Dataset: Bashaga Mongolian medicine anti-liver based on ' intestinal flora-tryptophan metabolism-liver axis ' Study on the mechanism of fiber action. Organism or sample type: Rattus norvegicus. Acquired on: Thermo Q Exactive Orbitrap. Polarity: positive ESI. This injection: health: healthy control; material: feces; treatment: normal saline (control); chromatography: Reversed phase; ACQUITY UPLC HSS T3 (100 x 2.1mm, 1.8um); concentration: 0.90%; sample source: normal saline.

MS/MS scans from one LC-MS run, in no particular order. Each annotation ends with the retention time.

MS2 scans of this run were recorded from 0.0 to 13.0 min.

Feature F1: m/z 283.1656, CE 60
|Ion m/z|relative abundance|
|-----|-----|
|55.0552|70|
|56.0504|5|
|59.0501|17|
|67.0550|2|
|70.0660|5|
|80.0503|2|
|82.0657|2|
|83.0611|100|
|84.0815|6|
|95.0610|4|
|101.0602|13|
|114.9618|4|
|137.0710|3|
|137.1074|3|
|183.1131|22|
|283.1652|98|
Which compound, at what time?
Composition C14H23N2O4+; not identified further. This ion alone may not settle the call. (p = 0.92). tR 166 s.
Peaks:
283.1652 = C14H23N2O4+ precursor
183.1131 = C9H15N2O2+
101.0602 = C5H9O2+
84.0815 = C5H10N+
83.0611 = C4H7N2+
70.0660 = C4H8N+
59.0501 = C3H7O+
56.0504 = C3H6N+
55.0552 = C4H7+

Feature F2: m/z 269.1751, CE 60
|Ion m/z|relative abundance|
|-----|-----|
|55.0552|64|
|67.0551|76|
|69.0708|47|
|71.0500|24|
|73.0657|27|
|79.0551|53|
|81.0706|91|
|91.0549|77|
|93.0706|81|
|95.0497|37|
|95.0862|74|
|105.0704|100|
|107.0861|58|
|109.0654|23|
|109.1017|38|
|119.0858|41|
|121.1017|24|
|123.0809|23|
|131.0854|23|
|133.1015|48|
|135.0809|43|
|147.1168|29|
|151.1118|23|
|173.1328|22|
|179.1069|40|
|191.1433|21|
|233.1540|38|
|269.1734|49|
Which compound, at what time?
Composition C15H25O4+; not identified further. (p = 1.00). tR 190 s.
Peaks:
269.1734 = C15H25O4+ precursor
233.1540 = C15H21O2+ loss of 2 H2O
191.1433 = C13H19O+ loss of C2H6O3
179.1069 = C11H15O2+ loss of C4H10O2
173.1328 = C13H17+ loss of C2H8O4
151.1118 = C10H15O+
147.1168 = C11H15+
135.0809 = C9H11O+
133.1015 = C10H13+
131.0854 = C10H11+
123.0809 = C8H11O+
121.1017 = C9H13+
119.0858 = C9H11+
109.1017 = C8H13+
109.0654 = C7H9O+
107.0861 = C8H11+
105.0704 = C8H9+
95.0862 = C7H11+
95.0497 = C6H7O+
93.0706 = C7H9+
91.0549 = C7H7+
81.0706 = C6H9+
79.0551 = C6H7+
73.0657 = C4H9O+
71.0500 = C4H7O+
69.0708 = C5H9+
67.0551 = C5H7+
55.0552 = C4H7+

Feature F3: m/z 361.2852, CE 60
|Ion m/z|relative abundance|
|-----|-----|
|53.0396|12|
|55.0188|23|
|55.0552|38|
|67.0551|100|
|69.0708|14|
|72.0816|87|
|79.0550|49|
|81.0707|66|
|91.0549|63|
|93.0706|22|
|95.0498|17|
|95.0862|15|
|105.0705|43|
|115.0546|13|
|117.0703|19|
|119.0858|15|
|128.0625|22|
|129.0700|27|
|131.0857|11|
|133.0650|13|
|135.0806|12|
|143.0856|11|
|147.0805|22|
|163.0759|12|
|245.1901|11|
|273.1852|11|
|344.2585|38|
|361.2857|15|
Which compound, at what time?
Tentative composition C22H37N2O2+. (p = 0.52). tR 232 s.
Peaks:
361.2857 = C22H37N2O2+ precursor
163.0759 = C10H11O2+
147.0805 = C10H11O+
143.0856 = C11H11+
135.0806 = C9H11O+
133.0650 = C9H9O+
131.0857 = C10H11+
129.0700 = C10H9+
128.0625 = C10H8+•
119.0858 = C9H11+
117.0703 = C9H9+
115.0546 = C9H7+
105.0705 = C8H9+
95.0862 = C7H11+
95.0498 = C6H7O+
93.0706 = C7H9+
91.0549 = C7H7+
81.0707 = C6H9+
79.0550 = C6H7+
72.0816 = C4H10N+
69.0708 = C5H9+
67.0551 = C5H7+
55.0552 = C4H7+
55.0188 = C3H3O+
53.0396 = C4H5+

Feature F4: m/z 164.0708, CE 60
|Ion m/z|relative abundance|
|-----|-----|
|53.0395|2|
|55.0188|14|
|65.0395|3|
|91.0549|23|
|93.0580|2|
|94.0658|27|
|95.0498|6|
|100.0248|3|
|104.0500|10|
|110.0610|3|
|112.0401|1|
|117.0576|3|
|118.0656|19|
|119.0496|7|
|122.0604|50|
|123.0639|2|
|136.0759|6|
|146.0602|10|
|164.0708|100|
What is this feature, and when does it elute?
C9H10NO2+; most likely C9H9NO2 as [M+H]+. No structure assigned. (p = 0.95). tR 209 s.
Peaks:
164.0708 = C9H10NO2+ precursor
146.0602 = C9H8NO+ loss of H2O
136.0759 = C8H10NO+ loss of CO
122.0604 = C7H8NO+ loss of C2H2O
119.0496 = C8H7O+ loss of CH3NO
118.0656 = C8H8N+ loss of CH2O2
110.0610 = C6H8NO+ loss of C3H2O
104.0500 = C7H6N+ loss of C2H4O2
95.0498 = C6H7O+ loss of C3H3NO
94.0658 = C6H8N+ loss of C3H2O2
91.0549 = C7H7+ loss of C2H3NO2
65.0395 = C5H5+ loss of C4H5NO2
55.0188 = C3H3O+
53.0395 = C4H5+
Chance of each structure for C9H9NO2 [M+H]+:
O=C1CCc2cccc(O)c2N1 25%
5-hydroxy-3,4-dihydro-2(1h)-quinolinone, O=C1CCc2c(O)cccc2N1 11%
O=C1CCc2cc(O)ccc2N1 6%
other 58%

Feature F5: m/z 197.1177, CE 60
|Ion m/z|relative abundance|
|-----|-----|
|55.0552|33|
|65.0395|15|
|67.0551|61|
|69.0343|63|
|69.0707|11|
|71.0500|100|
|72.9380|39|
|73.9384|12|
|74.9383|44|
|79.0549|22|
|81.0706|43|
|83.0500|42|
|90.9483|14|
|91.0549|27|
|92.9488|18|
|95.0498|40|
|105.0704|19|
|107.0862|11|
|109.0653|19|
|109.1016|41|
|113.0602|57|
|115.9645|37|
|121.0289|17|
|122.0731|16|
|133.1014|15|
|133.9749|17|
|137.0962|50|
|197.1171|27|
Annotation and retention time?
Composition C11H17O3+; not identified further. (p = 0.98). tR 219 s.
Peaks:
197.1171 = C11H17O3+ precursor
137.0962 = C9H13O+ loss of C2H4O2
133.1014 = C10H13+ loss of CH2O2 + H2O
122.0731 = C8H10O+•
113.0602 = C6H9O2+ loss of C5H8O
109.1016 = C8H13+ loss of C3H4O3
109.0653 = C7H9O+ loss of C4H8O2
107.0862 = C8H11+ loss of C3H6O3
105.0704 = C8H9+ loss of C3H8O3
95.0498 = C6H7O+
91.0549 = C7H7+
83.0500 = C5H7O+
81.0706 = C6H9+
79.0549 = C6H7+
71.0500 = C4H7O+
69.0707 = C5H9+
69.0343 = C4H5O+
67.0551 = C5H7+
65.0395 = C5H5+
55.0552 = C4H7+

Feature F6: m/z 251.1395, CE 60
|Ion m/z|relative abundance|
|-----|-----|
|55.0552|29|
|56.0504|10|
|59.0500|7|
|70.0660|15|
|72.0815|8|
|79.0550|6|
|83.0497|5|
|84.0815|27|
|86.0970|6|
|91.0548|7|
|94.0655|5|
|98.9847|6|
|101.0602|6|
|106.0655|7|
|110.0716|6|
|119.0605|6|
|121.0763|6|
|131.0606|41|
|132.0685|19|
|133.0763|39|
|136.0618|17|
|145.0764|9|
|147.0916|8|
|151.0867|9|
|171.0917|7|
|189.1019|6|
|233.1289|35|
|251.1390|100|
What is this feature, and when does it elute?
Tentative composition C13H19N2O3+. This ion alone may not settle the call. (p = 0.85). tR 162 s.
Peaks:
251.1390 = C13H19N2O3+ precursor
233.1289 = C13H17N2O2+ loss of H2O
171.0917 = C11H11N2+ loss of C2H8O3
151.0867 = C8H11N2O+
147.0916 = C9H11N2+
145.0764 = C9H9N2+
133.0763 = C8H9N2+
132.0685 = C8H8N2+•
131.0606 = C8H7N2+
121.0763 = C7H9N2+
119.0605 = C7H7N2+
106.0655 = C7H8N+
101.0602 = C5H9O2+
94.0655 = C6H8N+
91.0548 = C7H7+
86.0970 = C5H12N+
84.0815 = C5H10N+
83.0497 = C5H7O+
79.0550 = C6H7+
72.0815 = C4H10N+
70.0660 = C4H8N+
59.0500 = C3H7O+
56.0504 = C3H6N+
55.0552 = C4H7+

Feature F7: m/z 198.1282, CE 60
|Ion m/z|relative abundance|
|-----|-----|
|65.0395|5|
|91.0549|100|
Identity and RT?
Composition C14H16N+; not identified further. Likely class: Benzene and substituted derivatives. (p = 1.00). tR 200 s.
Peaks:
91.0549 = C7H7+
65.0395 = C5H5+

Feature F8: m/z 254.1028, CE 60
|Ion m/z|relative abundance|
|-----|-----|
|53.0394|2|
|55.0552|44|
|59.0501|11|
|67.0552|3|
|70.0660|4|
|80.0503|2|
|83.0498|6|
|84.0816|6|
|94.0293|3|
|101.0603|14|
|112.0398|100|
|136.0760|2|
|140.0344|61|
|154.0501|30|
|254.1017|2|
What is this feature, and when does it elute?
Composition C12H16NO5+; not identified further. (p = 0.99). tR 168 s.
Peaks:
254.1017 = C12H16NO5+ precursor
154.0501 = C7H8NO3+
140.0344 = C6H6NO3+
112.0398 = C5H6NO2+
101.0603 = C5H9O2+
84.0816 = C5H10N+
83.0498 = C5H7O+
59.0501 = C3H7O+
55.0552 = C4H7+

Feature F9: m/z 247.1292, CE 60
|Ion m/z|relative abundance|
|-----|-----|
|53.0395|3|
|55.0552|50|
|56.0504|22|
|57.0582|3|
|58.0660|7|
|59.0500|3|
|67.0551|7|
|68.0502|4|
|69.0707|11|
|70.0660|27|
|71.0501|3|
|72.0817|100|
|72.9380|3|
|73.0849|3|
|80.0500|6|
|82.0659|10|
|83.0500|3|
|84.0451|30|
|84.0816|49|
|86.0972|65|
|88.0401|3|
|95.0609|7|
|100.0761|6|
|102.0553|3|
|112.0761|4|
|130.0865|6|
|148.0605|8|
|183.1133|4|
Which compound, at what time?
C10H19N2O5+; most likely C10H18N2O5 as [M+H]+. No structure assigned. Likely class: Carboxylic acids and derivatives. (p = 0.97). tR 156 s.
Peaks:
148.0605 = C5H10NO4+ loss of C5H9NO
130.0865 = C6H12NO2+
100.0761 = C5H10NO+
95.0609 = C5H7N2+
86.0972 = C5H12N+
84.0816 = C5H10N+
84.0451 = C4H6NO+
82.0659 = C5H8N+
80.0500 = C5H6N+
72.0817 = C4H10N+
70.0660 = C4H8N+
69.0707 = C5H9+
67.0551 = C5H7+
58.0660 = C3H8N+
56.0504 = C3H6N+
55.0552 = C4H7+
Chance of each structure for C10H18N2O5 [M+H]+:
gamma-glutamylvaline, CC(C)C(NC(=O)CCC(N)C(=O)O)C(=O)O 7%
Val-Glu, CC(C)C(N)C(=O)NC(CCC(=O)O)C(=O)O 4%
other 89%

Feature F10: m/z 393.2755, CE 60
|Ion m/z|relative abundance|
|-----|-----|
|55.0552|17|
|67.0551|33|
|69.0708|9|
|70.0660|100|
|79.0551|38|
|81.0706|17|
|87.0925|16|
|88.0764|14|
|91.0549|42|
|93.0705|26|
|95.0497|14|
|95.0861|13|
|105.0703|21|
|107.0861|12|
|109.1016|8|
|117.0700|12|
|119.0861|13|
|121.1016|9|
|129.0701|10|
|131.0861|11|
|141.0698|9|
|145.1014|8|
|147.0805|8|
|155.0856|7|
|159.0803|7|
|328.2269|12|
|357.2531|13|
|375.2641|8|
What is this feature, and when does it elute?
Tentative composition C22H37N2O4+. (p = 0.65). tR 219 s.
Peaks:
155.0856 = C12H11+
147.0805 = C10H11O+
145.1014 = C11H13+
141.0698 = C11H9+
131.0861 = C10H11+
129.0701 = C10H9+
121.1016 = C9H13+
119.0861 = C9H11+
117.0700 = C9H9+
109.1016 = C8H13+
107.0861 = C8H11+
105.0703 = C8H9+
95.0861 = C7H11+
95.0497 = C6H7O+
93.0705 = C7H9+
91.0549 = C7H7+
88.0764 = C4H10NO+
87.0925 = C4H11N2+
81.0706 = C6H9+
79.0551 = C6H7+
70.0660 = C4H8N+
69.0708 = C5H9+
67.0551 = C5H7+
55.0552 = C4H7+

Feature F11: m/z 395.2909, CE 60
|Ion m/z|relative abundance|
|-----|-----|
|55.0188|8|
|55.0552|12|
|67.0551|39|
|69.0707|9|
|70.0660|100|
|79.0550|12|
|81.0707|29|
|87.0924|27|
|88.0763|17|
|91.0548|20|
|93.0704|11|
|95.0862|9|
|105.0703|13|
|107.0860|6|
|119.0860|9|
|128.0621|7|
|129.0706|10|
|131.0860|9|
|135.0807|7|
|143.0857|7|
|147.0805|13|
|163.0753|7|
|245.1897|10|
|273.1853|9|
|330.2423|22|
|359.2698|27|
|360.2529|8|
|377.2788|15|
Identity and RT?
Tentative composition C22H39N2O4+. (p = 0.69). tR 232 s.
Peaks:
147.0805 = C10H11O+
143.0857 = C11H11+
135.0807 = C9H11O+
131.0860 = C10H11+
129.0706 = C10H9+
119.0860 = C9H11+
107.0860 = C8H11+
105.0703 = C8H9+
95.0862 = C7H11+
93.0704 = C7H9+
91.0548 = C7H7+
88.0763 = C4H10NO+
87.0924 = C4H11N2+
81.0707 = C6H9+
79.0550 = C6H7+
70.0660 = C4H8N+
69.0707 = C5H9+
67.0551 = C5H7+
55.0552 = C4H7+
55.0188 = C3H3O+

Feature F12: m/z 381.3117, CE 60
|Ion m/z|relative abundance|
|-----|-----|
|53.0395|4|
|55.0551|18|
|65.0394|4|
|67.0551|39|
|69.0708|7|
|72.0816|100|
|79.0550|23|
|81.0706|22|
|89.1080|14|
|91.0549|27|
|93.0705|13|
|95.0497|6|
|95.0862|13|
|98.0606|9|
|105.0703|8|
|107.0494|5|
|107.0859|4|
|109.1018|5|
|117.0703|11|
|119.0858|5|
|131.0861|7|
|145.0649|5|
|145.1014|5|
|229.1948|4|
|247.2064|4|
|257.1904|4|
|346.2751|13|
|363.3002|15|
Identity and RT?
C22H41N2O3+; most likely C22H40N2O3 as [M+H]+. No structure assigned. (p = 0.74). tR 217 s.
Peaks:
346.2751 = C22H36NO2+ loss of H2O + NH3
145.1014 = C11H13+
145.0649 = C10H9O+
131.0861 = C10H11+
119.0858 = C9H11+
117.0703 = C9H9+
109.1018 = C8H13+
107.0494 = C7H7O+
105.0703 = C8H9+
98.0606 = C5H8NO+
95.0862 = C7H11+
95.0497 = C6H7O+
93.0705 = C7H9+
91.0549 = C7H7+
89.1080 = C4H13N2+
81.0706 = C6H9+
79.0550 = C6H7+
72.0816 = C4H10N+
69.0708 = C5H9+
67.0551 = C5H7+
65.0394 = C5H5+
55.0551 = C4H7+
53.0395 = C4H5+

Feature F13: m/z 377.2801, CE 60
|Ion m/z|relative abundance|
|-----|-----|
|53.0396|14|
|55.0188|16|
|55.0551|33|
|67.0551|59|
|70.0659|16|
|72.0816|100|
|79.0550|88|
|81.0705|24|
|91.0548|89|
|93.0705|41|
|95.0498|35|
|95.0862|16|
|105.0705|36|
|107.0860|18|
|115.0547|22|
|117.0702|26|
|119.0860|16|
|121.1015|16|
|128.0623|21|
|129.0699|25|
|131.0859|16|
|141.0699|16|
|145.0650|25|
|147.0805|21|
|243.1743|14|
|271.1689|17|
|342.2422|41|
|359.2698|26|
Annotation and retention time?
Tentative composition C22H37N2O3+. (p = 0.65). tR 221 s.
Peaks:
147.0805 = C10H11O+
145.0650 = C10H9O+
141.0699 = C11H9+
131.0859 = C10H11+
129.0699 = C10H9+
128.0623 = C10H8+•
121.1015 = C9H13+
119.0860 = C9H11+
117.0702 = C9H9+
115.0547 = C9H7+
107.0860 = C8H11+
105.0705 = C8H9+
95.0862 = C7H11+
95.0498 = C6H7O+
93.0705 = C7H9+
91.0548 = C7H7+
81.0705 = C6H9+
79.0550 = C6H7+
72.0816 = C4H10N+
70.0659 = C4H8N+
67.0551 = C5H7+
55.0551 = C4H7+
55.0188 = C3H3O+
53.0396 = C4H5+

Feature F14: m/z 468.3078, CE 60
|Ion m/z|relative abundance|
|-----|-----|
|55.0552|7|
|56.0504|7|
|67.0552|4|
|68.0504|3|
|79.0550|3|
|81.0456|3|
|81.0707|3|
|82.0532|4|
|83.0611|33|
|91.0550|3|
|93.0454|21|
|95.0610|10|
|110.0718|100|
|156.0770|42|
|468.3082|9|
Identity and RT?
Composition C24H42N3O6+; not identified further. Likely class: Carboxylic acids and derivatives. (p = 1.00). tR 198 s.
Peaks:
468.3082 = C24H42N3O6+ precursor
156.0770 = C6H10N3O2+
110.0718 = C5H8N3+
95.0610 = C5H7N2+
93.0454 = C5H5N2+
83.0611 = C4H7N2+
67.0552 = C5H7+
56.0504 = C3H6N+
55.0552 = C4H7+

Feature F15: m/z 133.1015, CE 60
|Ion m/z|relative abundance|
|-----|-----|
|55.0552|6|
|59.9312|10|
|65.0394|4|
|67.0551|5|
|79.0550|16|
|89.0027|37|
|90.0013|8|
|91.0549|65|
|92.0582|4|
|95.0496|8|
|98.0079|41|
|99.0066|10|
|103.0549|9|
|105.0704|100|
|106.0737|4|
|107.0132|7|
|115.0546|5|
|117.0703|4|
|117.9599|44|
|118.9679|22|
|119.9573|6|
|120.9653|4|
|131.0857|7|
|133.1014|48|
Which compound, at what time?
Composition C10H13+; not identified further. (p = 1.00). tR 204 s.
Peaks:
133.1014 = C10H13+ precursor
117.0703 = C9H9+ loss of CH4
105.0704 = C8H9+ loss of C2H4
103.0549 = C8H7+ loss of C2H6
91.0549 = C7H7+ loss of C3H6
79.0550 = C6H7+ loss of C4H6
67.0551 = C5H7+ loss of C5H6
55.0552 = C4H7+ loss of C6H6

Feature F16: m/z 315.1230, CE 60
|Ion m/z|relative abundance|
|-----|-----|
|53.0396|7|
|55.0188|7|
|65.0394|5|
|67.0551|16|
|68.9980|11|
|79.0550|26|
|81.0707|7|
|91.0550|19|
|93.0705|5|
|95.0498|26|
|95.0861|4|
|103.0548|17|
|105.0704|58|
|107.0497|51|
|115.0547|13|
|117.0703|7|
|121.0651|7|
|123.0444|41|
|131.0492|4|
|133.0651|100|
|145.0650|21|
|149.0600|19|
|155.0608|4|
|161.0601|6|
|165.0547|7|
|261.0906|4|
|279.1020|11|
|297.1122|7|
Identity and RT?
C18H19O5+; most likely C18H18O5 as [M+H]+. No structure assigned. (p = 0.81). tR 226 s.
Peaks:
165.0547 = C9H9O3+
161.0601 = C10H9O2+
149.0600 = C9H9O2+
145.0650 = C10H9O+
133.0651 = C9H9O+
131.0492 = C9H7O+
123.0444 = C7H7O2+
121.0651 = C8H9O+
117.0703 = C9H9+
115.0547 = C9H7+
107.0497 = C7H7O+
105.0704 = C8H9+
103.0548 = C8H7+
95.0861 = C7H11+
95.0498 = C6H7O+
93.0705 = C7H9+
91.0550 = C7H7+
81.0707 = C6H9+
79.0550 = C6H7+
68.9980 = C3HO2+
67.0551 = C5H7+
65.0394 = C5H5+
55.0188 = C3H3O+
53.0396 = C4H5+
Chance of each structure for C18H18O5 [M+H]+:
5-Hydroxyenterolactone, O=C1OCC(Cc2cccc(O)c2)C1Cc1cc(O)cc(O)c1 15%
O=C1OCC(C(O)c2cccc(O)c2)C1Cc1cccc(O)c1 5%
6-Hydroxyenterolactone, O=C1OCC(Cc2cccc(O)c2)C1Cc1cc(O)ccc1O 4%
2-Hydroxyenterolactone, O=C1OCC(Cc2cccc(O)c2)C1Cc1cccc(O)c1O 3%
other 73%

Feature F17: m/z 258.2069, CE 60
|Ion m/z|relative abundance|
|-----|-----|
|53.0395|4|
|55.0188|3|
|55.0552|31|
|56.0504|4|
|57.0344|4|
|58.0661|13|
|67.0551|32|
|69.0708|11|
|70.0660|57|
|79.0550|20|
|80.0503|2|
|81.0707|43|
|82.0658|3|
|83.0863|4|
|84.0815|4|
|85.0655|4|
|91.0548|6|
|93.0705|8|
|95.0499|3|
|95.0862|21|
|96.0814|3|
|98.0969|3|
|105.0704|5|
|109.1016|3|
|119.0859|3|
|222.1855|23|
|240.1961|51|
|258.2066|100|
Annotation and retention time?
C14H28NO3+; most likely C14H27NO3 as [M+H]+. No structure assigned. (p = 0.96). tR 183 s.
Peaks:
258.2066 = C14H28NO3+ precursor
119.0859 = C9H11+
109.1016 = C8H13+
105.0704 = C8H9+
98.0969 = C6H12N+
96.0814 = C6H10N+
95.0862 = C7H11+
95.0499 = C6H7O+
93.0705 = C7H9+
91.0548 = C7H7+
85.0655 = C5H9O+
84.0815 = C5H10N+
83.0863 = C6H11+
82.0658 = C5H8N+
81.0707 = C6H9+
80.0503 = C5H6N+
79.0550 = C6H7+
70.0660 = C4H8N+
69.0708 = C5H9+
67.0551 = C5H7+
58.0661 = C3H8N+
57.0344 = C3H5O+
56.0504 = C3H6N+
55.0552 = C4H7+
55.0188 = C3H3O+
53.0395 = C4H5+
Chance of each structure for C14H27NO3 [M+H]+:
CC1NC(CCCCCCCC(=O)O)CCC1O 46%
other 54%

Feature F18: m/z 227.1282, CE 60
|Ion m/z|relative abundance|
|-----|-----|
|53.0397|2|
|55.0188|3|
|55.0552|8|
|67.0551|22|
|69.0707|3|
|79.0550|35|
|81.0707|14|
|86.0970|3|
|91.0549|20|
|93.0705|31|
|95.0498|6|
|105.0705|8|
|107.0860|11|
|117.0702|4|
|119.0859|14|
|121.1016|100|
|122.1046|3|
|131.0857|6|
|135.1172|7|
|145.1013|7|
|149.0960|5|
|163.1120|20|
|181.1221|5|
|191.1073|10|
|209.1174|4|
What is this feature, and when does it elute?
C12H19O4+; most likely C12H18O4 as [M+H]+. No structure assigned. (p = 0.88). tR 194 s.
Peaks:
191.1073 = C12H15O2+ loss of 2 H2O
163.1120 = C11H15O+ loss of CH2O2 + H2O
149.0960 = C10H13O+ loss of C2H6O3
145.1013 = C11H13+ loss of CH6O4
135.1172 = C10H15+ loss of C2H4O4
131.0857 = C10H11+ loss of C2H8O4
121.1016 = C9H13+
119.0859 = C9H11+
107.0860 = C8H11+
105.0705 = C8H9+
95.0498 = C6H7O+
93.0705 = C7H9+
91.0549 = C7H7+
81.0707 = C6H9+
79.0550 = C6H7+
67.0551 = C5H7+
55.0552 = C4H7+
Chance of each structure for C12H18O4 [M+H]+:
5-[4-(5-oxooxolan-2-yl)butyl]oxolan-2-one, O=C1CCC(CCCCC2CCC(=O)O2)O1 11%
other 89%

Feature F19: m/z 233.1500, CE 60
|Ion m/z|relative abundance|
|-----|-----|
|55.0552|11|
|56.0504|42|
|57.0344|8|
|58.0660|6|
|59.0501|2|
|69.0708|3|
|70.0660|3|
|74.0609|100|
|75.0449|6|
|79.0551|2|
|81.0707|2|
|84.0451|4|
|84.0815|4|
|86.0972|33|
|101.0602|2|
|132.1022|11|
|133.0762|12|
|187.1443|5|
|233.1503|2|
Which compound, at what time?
C10H21N2O4+; most likely C10H20N2O4 as [M+H]+. No structure assigned. Likely class: Carboxylic acids and derivatives. (p = 0.99). tR 166 s.
Peaks:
233.1503 = C10H21N2O4+ precursor
187.1443 = C9H19N2O2+ loss of CH2O2
133.0762 = C8H9N2+
132.1022 = C6H14NO2+
86.0972 = C5H12N+
84.0815 = C5H10N+
84.0451 = C4H6NO+
75.0449 = C3H7O2+
74.0609 = C3H8NO+
58.0660 = C3H8N+
57.0344 = C3H5O+
56.0504 = C3H6N+
55.0552 = C4H7+
Chance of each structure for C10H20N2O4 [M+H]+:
Threonylleucine, CC(C)CC(NC(=O)C(N)C(C)O)C(=O)O 8%
Thr-Ile, CCC(C)C(NC(=O)C(N)C(C)O)C(=O)O 4%
other 88%

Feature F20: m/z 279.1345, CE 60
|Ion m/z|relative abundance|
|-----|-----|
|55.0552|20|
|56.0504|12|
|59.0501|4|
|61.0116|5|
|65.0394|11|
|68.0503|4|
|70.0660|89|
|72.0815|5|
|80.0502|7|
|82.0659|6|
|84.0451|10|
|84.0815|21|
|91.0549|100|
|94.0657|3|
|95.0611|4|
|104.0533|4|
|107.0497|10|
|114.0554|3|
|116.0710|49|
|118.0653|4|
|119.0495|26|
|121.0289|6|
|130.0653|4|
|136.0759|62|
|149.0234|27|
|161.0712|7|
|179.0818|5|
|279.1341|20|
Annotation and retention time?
[M+H]+ of C14H18N2O4. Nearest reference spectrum tyrosyl-proline, NC(Cc1ccc(O)cc1)C(=O)N1CCCC1C(=O)O; the fit is partial, so an isomer is as likely. Class: Carboxylic acids and derivatives. tR 162 s.
Peaks:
279.1341 = C14H19N2O4+ precursor
136.0759 = C8H10NO+
119.0495 = C8H7O+
116.0710 = C5H10NO2+
114.0554 = C5H8NO2+
107.0497 = C7H7O+
91.0549 = C7H7+
84.0815 = C5H10N+
70.0660 = C4H8N+

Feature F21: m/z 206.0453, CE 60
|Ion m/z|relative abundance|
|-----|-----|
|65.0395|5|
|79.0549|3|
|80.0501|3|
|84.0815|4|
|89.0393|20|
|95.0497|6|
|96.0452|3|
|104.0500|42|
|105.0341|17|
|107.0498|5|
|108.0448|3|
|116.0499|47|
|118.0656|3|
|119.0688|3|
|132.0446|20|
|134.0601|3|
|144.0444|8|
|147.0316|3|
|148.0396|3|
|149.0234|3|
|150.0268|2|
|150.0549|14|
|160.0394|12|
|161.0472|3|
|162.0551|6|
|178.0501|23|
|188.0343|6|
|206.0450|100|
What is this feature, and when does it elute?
C10H8NO4+; most likely C10H7NO4 as [M+H]+. No structure assigned. (p = 0.97). tR 170 s.
Peaks:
206.0450 = C10H8NO4+ precursor
188.0343 = C10H6NO3+ loss of H2O
178.0501 = C9H8NO3+ loss of CO
162.0551 = C9H8NO2+ loss of CO2
160.0394 = C9H6NO2+ loss of CH2O2
150.0549 = C8H8NO2+ loss of C2O2
149.0234 = C8H5O3+ loss of C2H3NO
148.0396 = C8H6NO2+ loss of C2H2O2
144.0444 = C9H6NO+ loss of CH2O3
134.0601 = C8H8NO+ loss of C2O3
132.0446 = C8H6NO+ loss of C2H2O3
118.0656 = C8H8N+ loss of C2O4
116.0499 = C8H6N+ loss of C2H2O4
108.0448 = C6H6NO+ loss of C4H2O3
107.0498 = C7H7O+ loss of C3HNO3
105.0341 = C7H5O+
104.0500 = C7H6N+
89.0393 = C7H5+
65.0395 = C5H5+

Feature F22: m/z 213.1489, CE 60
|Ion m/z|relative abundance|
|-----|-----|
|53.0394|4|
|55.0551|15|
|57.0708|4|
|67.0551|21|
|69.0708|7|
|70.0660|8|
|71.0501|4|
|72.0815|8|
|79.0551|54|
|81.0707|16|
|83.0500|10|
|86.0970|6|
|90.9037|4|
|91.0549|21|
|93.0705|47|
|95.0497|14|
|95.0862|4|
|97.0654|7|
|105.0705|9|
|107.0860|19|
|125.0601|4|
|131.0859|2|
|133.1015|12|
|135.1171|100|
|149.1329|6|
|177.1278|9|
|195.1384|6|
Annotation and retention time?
Composition C12H21O3+; not identified further. (p = 1.00). tR 196 s.
Peaks:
195.1384 = C12H19O2+ loss of H2O
177.1278 = C12H17O+ loss of 2 H2O
149.1329 = C11H17+ loss of CH2O2 + H2O
135.1171 = C10H15+ loss of C2H6O3
133.1015 = C10H13+ loss of C2H8O3
125.0601 = C7H9O2+ loss of C5H12O
107.0860 = C8H11+
105.0705 = C8H9+
97.0654 = C6H9O+
95.0497 = C6H7O+
93.0705 = C7H9+
91.0549 = C7H7+
83.0500 = C5H7O+
81.0707 = C6H9+
79.0551 = C6H7+
69.0708 = C5H9+
67.0551 = C5H7+
57.0708 = C4H9+
55.0551 = C4H7+
